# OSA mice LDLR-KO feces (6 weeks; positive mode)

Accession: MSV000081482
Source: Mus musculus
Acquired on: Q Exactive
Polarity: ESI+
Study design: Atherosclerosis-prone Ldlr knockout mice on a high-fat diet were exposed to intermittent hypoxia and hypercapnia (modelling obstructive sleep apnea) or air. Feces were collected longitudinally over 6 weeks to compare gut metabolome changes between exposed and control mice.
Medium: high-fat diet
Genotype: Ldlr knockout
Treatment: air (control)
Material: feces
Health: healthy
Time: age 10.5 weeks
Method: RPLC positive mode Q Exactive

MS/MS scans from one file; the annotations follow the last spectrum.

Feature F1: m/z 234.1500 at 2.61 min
59.0497 : 6 = C3H7O+; 109.1015 : 5 = C8H13+; 148.0760 : 20 = C9H10NO+; 155.1069 : 7 = C9H15O2+; 173.1175 : 21
176.1073 : 19 = C11H14NO+; 188.1100 : 5; 192.1024 : 4 = C11H14NO2+; 192.1387 : 22 = C12H18NO+; 201.1144 : 7 = C13H15NO+•
216.1385 : 32 = C14H18NO+; 217.1414 : 6; 218.1185 : 4 = C13H16NO2+; 234.1489 : 100 = precursor
Feature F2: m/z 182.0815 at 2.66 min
113.9639 : 20; 131.9745 : 12; 136.0760 : 93 = C8H10NO+; 137.0795 : 9; 141.9587 : 4
159.9693 : 5; 164.0706 : 100 = C9H10NO2+; 165.0742 : 14
Feature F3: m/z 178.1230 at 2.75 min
58.0656 : 23 = C3H8N+; 81.0708 : 4 = C6H9+; 88.0225 : 7; 91.0543 : 18 = C7H7+; 105.0711 : 6 = C8H9+
107.0867 : 4 = C8H11+; 119.0493 : 50 = C8H7O+; 119.0870 : 5; 120.0541 : 5; 121.1028 : 4
133.1014 : 9 = C10H13+; 138.0935 : 4; 161.0985 : 7; 178.1228 : 100 = precursor
Feature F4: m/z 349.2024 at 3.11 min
81.0701 : 30 = C6H9+; 95.0856 : 36 = C7H11+; 224.0919 : 52; 225.1639 : 36 = C17H21+; 243.1739 : 34 = C17H23O+
263.1638 : 31 = C16H23O3+; 267.1741 : 60 = C19H23O+; 285.1844 : 59 = C19H25O2+; 289.1791 : 58 = C18H25O3+; 303.1945 : 84 = C19H27O3+
313.1797 : 71 = C20H25O3+; 315.1947 : 35; 331.1903 : 92 = C20H27O4+; 349.2007 : 100 = precursor
Feature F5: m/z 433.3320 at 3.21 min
81.0700 : 32 = C6H9+; 86.0964 : 20; 99.0805 : 30 = C6H11O+; 109.1013 : 100 = C8H13+; 133.1014 : 19 = C10H13+
145.1014 : 22 = C11H13+; 147.1171 : 21 = C11H15+; 159.1167 : 19 = C12H15+; 253.1947 : 19; 255.2144 : 36
271.2051 : 36 = C19H27O+; 415.3214 : 51 = C27H43O3+; 416.3240 : 20; 433.3315 : 83 = precursor

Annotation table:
F1 (234.1500): Ion formula C14H20NO2+; adduct and structure open. Confidence 0.99.
F2 (182.0815): Likely formula C9H11NO3 ([M+H]+, ion C9H12NO3+).
F3 (178.1230): Ion formula C11H16NO+; adduct and structure open.
Possible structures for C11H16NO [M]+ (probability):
- (2-formylphenyl)methyl-trimethylazanium, C[N+](C)(C)Cc1ccccc1C=O, p=0.16
- trimethyl(phenacyl)azanium, C[N+](C)(C)CC(=O)c1ccccc1, p=0.09
- (3-formylphenyl)methyl-trimethylazanium, C[N+](C)(C)Cc1cccc(C=O)c1, p=0.06
- other, p=0.69
F4 (349.2024): Likely formula C20H28O5 ([M+H]+, ion C20H29O5+).
F5 (433.3320): The ion is best explained as C27H45O4+.
